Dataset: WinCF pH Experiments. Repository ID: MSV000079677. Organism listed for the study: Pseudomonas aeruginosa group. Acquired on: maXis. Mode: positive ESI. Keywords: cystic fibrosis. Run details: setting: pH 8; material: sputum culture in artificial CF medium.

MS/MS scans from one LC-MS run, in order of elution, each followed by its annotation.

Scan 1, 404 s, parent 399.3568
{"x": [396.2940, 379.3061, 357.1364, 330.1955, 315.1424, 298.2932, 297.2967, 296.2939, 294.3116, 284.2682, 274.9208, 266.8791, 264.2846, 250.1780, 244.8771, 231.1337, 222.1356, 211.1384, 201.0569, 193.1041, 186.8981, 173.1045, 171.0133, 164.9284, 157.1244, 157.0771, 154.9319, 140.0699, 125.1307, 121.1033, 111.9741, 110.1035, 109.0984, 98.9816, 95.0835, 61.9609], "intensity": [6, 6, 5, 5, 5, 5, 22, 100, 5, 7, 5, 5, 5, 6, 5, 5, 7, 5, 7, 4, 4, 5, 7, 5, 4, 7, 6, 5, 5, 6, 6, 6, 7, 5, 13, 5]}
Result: Likely formula C23H46N2O3 ([M+H]+, ion C23H47N2O3+).
Fragment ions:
140.0699 C7H10NO2+
296.2939 C19H38NO+
Candidates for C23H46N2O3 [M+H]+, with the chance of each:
pendecamaine, CCCCCCCCCCCCCCCC(=O)NCCC[N+](C)(C)CC(=O)[O-] (0.50)
none of these (0.50)

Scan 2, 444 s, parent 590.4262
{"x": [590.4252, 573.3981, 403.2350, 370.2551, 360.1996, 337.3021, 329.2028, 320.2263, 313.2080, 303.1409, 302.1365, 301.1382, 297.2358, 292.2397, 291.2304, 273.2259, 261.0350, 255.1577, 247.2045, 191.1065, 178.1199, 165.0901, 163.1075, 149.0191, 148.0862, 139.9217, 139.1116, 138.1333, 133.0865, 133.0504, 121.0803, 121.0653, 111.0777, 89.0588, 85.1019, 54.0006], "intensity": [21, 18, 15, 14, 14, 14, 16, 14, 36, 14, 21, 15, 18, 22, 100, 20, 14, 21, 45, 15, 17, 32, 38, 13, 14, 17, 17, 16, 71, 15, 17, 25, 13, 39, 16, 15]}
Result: The ion is C31H60NO9+.
Fragment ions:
85.1019 C6H13+
121.0653 C8H9O+
133.0504 C5H9O4+
139.1116 C9H15O+
165.0901 C10H13O2+
191.1065 C12H15O2+
247.2045 C17H27O+
255.1577 C14H23O4+
291.2304 C19H31O2+
292.2397 C19H32O2+•
302.1365 C17H20NO4+
360.1996 C17H30NO7+
573.3981 C31H57O9+ loss of NH3
590.4252 C31H60NO9+ (precursor)

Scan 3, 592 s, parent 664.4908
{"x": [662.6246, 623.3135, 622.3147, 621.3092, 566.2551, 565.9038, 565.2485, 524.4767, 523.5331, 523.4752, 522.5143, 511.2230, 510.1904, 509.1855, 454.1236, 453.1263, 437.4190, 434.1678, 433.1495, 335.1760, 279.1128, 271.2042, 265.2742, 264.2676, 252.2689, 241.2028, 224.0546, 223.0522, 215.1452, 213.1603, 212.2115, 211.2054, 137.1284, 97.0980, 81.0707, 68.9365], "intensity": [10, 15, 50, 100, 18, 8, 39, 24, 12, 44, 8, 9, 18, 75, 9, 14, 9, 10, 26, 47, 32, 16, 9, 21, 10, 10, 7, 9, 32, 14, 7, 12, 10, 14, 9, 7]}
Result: Level 3: PE 30:0 | C35H70NO8P | [M+H]+.
Fragment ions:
81.0707 C6H9+
211.2054 C14H27O+
223.0522 C11H12O3P+
224.0546 C10H10NO5+
252.2689 C17H34N+
264.2676 C18H34N+
271.2042 C19H27O+
279.1128 C15H20O3P+
335.1760 C19H28O3P+

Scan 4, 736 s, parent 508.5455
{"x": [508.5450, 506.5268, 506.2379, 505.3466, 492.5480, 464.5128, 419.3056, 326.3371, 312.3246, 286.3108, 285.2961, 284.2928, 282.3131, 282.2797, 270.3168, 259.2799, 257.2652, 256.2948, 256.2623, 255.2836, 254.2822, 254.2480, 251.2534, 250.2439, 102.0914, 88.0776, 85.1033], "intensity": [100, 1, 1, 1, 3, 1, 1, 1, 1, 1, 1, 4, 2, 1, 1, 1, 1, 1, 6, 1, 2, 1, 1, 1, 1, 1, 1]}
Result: Likely formula C34H69NO ([M+H]+, ion C34H70NO+).
Fragment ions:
102.0914 C5H12NO+
254.2480 C16H32NO+
254.2822 C17H36N+
256.2623 C16H34NO+
270.3168 C18H40N+
282.2797 C18H36NO+
284.2928 C18H38NO+
286.3108 C18H40NO+
312.3246 C20H42NO+
508.5450 C34H70NO+ (precursor)
Candidates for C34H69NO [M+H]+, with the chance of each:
N-octadecylhexadecanamide, CCCCCCCCCCCCCCCCCCNC(=O)CCCCCCCCCCCCCCC (0.38)
N-hexadecyloctadecanamide, CCCCCCCCCCCCCCCCCC(=O)NCCCCCCCCCCCCCCCC (0.12)
none of these (0.50)
